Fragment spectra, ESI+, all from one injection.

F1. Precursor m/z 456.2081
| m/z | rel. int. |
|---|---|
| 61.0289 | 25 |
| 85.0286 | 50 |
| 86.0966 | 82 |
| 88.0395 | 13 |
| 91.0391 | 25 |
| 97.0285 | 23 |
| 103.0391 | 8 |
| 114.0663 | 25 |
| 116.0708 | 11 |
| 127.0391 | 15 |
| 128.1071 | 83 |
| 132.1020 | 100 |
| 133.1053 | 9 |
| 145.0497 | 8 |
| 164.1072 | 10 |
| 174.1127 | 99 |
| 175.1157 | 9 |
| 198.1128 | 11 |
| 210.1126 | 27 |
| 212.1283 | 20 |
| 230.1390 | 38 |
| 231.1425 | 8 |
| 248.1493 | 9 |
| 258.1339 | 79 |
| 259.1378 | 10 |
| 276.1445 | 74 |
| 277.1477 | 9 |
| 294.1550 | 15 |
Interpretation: The ion is C18H34NO12+. RT 24 s.
Assigned peaks: m/z 294.1550 C12H24NO7+; m/z 276.1445 C12H22NO6+; m/z 258.1339 C12H20NO5+; m/z 248.1493 C11H22NO5+; m/z 230.1390 C11H20NO4+; m/z 212.1283 C11H18NO3+; m/z 210.1126 C11H16NO3+; m/z 198.1128 C10H16NO3+; m/z 174.1127 C8H16NO3+; m/z 164.1072 C10H14NO+; m/z 145.0497 C6H9O4+; m/z 132.1020 C6H14NO2+; m/z 128.1071 C7H14NO+; m/z 127.0391 C6H7O3+; m/z 116.0708 C5H10NO2+; m/z 103.0391 C4H7O3+; m/z 97.0285 C5H5O2+; m/z 91.0391 C3H7O3+; m/z 88.0395 C3H6NO2+; m/z 86.0966 C5H12N+; m/z 85.0286 C4H5O2+; m/z 61.0289 C2H5O2+

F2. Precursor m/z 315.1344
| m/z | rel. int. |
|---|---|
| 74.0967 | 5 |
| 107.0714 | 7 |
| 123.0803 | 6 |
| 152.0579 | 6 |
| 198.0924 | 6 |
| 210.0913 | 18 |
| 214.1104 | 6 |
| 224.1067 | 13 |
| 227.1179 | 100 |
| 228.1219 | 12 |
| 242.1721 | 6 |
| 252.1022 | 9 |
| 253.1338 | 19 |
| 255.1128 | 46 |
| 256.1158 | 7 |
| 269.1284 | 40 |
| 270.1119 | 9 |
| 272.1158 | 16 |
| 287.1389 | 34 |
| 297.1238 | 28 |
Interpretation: Ion C17H19N2O4+, likely [M+H]+ of C17H18N2O4; structure open. RT 187 s.
Assigned peaks: m/z 297.1238 C17H17N2O3+ (loss of H2O); m/z 287.1389 C16H19N2O3+ (loss of CO); m/z 272.1158 C15H16N2O3+•; m/z 270.1119 C16H16NO3+ (loss of CH3NO); m/z 269.1284 C16H17N2O2+ (loss of CH2O2); m/z 255.1128 C15H15N2O2+ (loss of C2H4O2); m/z 253.1338 C16H17N2O+ (loss of CH2O3); m/z 252.1022 C16H14NO2+ (loss of CH5NO2); m/z 227.1179 C14H15N2O+ (loss of C3H4O3); m/z 224.1067 C15H14NO+ (loss of C2H5NO3); m/z 210.0913 C14H12NO+; m/z 198.0924 C13H12NO+; m/z 123.0803 C8H11O+; m/z 107.0714 C4H11O3+; m/z 74.0967 C4H12N+
Ranked candidates for C17H18N2O4 [M+H]+: C=CC1=C(C)C(=O)NC1=Cc1[nH]c(C=O)c(CCC(=O)O)c1C: 0.18; C=CC1=C(C)C(=Cc2[nH]c(C=O)c(CCC(=O)O)c2C)NC1=O: 0.09; other: 0.73

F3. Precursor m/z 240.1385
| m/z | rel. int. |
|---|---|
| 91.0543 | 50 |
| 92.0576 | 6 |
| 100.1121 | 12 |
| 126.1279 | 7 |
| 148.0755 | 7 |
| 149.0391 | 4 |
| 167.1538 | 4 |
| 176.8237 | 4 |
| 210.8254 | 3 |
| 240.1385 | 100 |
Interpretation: Ion C16H18NO+, likely [M+H]+ of C16H17NO; structure open. RT 287 s.
Assigned peaks: m/z 240.1385 precursor; m/z 148.0755 C9H10NO+ (loss of C7H8); m/z 91.0543 C7H7+

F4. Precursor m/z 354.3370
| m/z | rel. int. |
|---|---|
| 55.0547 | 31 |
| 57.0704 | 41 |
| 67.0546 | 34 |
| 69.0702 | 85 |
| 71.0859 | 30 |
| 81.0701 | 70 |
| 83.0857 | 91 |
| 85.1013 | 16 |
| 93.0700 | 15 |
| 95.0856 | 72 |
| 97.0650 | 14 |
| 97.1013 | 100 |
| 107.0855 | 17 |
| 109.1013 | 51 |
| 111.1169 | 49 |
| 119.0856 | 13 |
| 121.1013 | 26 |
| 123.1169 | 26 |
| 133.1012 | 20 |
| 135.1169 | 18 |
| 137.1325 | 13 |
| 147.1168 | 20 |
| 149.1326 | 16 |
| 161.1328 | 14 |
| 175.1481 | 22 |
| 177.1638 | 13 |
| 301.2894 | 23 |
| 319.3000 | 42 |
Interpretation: The ion is C22H44NO2+. RT 390 s.
Assigned peaks: m/z 319.3000 C22H39O+ (loss of H2O + NH3); m/z 301.2894 C22H37+ (loss of 2 H2O + NH3); m/z 177.1638 C13H21+; m/z 175.1481 C13H19+; m/z 161.1328 C12H17+; m/z 149.1326 C11H17+; m/z 147.1168 C11H15+; m/z 137.1325 C10H17+; m/z 135.1169 C10H15+; m/z 133.1012 C10H13+; m/z 123.1169 C9H15+; m/z 121.1013 C9H13+; m/z 119.0856 C9H11+; m/z 111.1169 C8H15+; m/z 109.1013 C8H13+; m/z 107.0855 C8H11+; m/z 97.1013 C7H13+; m/z 97.0650 C6H9O+; m/z 95.0856 C7H11+; m/z 93.0700 C7H9+; m/z 85.1013 C6H13+; m/z 83.0857 C6H11+; m/z 81.0701 C6H9+; m/z 71.0859 C5H11+; m/z 69.0702 C5H9+; m/z 67.0546 C5H7+; m/z 57.0704 C4H9+; m/z 55.0547 C4H7+

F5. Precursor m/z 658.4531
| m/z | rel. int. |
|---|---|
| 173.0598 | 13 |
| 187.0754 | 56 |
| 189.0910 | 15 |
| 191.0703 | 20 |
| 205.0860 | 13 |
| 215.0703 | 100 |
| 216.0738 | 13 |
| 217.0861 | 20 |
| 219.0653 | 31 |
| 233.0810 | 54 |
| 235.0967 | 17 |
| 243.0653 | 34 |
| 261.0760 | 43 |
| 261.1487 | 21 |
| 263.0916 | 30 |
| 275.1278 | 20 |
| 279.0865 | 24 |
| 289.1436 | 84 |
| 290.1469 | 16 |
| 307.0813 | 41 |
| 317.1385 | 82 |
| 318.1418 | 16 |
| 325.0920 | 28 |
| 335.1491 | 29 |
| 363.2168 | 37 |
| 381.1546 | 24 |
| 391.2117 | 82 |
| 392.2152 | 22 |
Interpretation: No confident match or formula. RT 436 s.

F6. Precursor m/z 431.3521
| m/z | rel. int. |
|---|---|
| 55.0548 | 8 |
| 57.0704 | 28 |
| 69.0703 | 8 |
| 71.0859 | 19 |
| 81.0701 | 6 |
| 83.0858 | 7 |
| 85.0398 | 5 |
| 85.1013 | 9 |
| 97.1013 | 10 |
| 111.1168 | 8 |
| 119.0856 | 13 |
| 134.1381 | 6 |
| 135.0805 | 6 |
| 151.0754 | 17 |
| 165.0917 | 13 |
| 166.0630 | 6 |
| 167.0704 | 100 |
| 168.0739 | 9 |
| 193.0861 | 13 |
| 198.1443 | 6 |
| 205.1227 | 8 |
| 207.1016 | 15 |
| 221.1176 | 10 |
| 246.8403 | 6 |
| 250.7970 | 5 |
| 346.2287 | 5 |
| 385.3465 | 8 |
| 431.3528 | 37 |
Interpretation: Best ion formula, uncertain: C28H47O3+. RT 481 s.
Assigned peaks: m/z 431.3528 precursor; m/z 385.3465 C27H45O+ (loss of CH2O2); m/z 221.1176 C13H17O3+; m/z 207.1016 C12H15O3+; m/z 205.1227 C13H17O2+; m/z 193.0861 C11H13O3+; m/z 167.0704 C9H11O3+; m/z 165.0917 C10H13O2+; m/z 151.0754 C9H11O2+; m/z 135.0805 C9H11O+; m/z 119.0856 C9H11+; m/z 111.1168 C8H15+; m/z 97.1013 C7H13+; m/z 85.1013 C6H13+; m/z 83.0858 C6H11+; m/z 81.0701 C6H9+; m/z 71.0859 C5H11+; m/z 69.0703 C5H9+; m/z 57.0704 C4H9+; m/z 55.0548 C4H7+

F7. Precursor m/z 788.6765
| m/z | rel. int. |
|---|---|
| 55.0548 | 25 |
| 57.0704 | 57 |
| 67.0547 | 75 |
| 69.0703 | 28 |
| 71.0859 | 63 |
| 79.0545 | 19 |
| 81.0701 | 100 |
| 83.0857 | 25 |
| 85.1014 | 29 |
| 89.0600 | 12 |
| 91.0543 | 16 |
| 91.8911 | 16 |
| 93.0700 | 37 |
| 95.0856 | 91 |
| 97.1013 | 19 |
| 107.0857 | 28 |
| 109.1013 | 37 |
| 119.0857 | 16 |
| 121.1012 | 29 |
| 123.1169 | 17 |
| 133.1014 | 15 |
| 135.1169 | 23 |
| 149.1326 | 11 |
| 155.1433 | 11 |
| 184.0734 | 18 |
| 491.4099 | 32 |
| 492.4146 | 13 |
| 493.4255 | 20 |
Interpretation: The ion is C47H91NNaO6+. Another ion of the same compound would help confirm this. RT 483 s.
Assigned peaks: m/z 493.4255 C31H57O4+; m/z 491.4099 C31H55O4+; m/z 155.1433 C10H19O+; m/z 149.1326 C11H17+; m/z 135.1169 C10H15+; m/z 133.1014 C10H13+; m/z 123.1169 C9H15+; m/z 121.1012 C9H13+; m/z 119.0857 C9H11+; m/z 109.1013 C8H13+; m/z 107.0857 C8H11+; m/z 97.1013 C7H13+; m/z 95.0856 C7H11+; m/z 93.0700 C7H9+; m/z 91.0543 C7H7+; m/z 85.1014 C6H13+; m/z 83.0857 C6H11+; m/z 81.0701 C6H9+; m/z 79.0545 C6H7+; m/z 71.0859 C5H11+; m/z 69.0703 C5H9+; m/z 67.0547 C5H7+; m/z 57.0704 C4H9+; m/z 55.0548 C4H7+

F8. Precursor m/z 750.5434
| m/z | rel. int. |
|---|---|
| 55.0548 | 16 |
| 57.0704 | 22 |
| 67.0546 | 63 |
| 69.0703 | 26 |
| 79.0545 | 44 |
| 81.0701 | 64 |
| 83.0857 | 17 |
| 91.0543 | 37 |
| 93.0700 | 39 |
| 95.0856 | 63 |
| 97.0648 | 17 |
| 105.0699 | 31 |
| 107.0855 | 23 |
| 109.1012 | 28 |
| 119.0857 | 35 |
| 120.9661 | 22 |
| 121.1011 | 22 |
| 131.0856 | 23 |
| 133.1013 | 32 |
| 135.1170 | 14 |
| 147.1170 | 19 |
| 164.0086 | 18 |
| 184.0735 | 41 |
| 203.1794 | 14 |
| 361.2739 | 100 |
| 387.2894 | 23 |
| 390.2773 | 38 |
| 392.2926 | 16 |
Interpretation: The ion is C43H77NO7P+. Likely class: Glycerophospholipids. RT 489 s.
Assigned peaks: m/z 392.2926 C20H43NO4P+; m/z 390.2773 C20H41NO4P+; m/z 387.2894 C25H39O3+; m/z 361.2739 C23H37O3+; m/z 203.1794 C15H23+; m/z 184.0735 C5H15NO4P+; m/z 147.1170 C11H15+; m/z 135.1170 C10H15+; m/z 133.1013 C10H13+; m/z 131.0856 C10H11+; m/z 121.1011 C9H13+; m/z 119.0857 C9H11+; m/z 109.1012 C8H13+; m/z 107.0855 C8H11+; m/z 105.0699 C8H9+; m/z 97.0648 C6H9O+; m/z 95.0856 C7H11+; m/z 93.0700 C7H9+; m/z 91.0543 C7H7+; m/z 83.0857 C6H11+; m/z 81.0701 C6H9+; m/z 79.0545 C6H7+; m/z 69.0703 C5H9+; m/z 67.0546 C5H7+; m/z 57.0704 C4H9+; m/z 55.0548 C4H7+

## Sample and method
Organism: Homo sapiens
Acquired on: Q Exactive
Material: human milk
Keywords: Human milk, Breastmilk
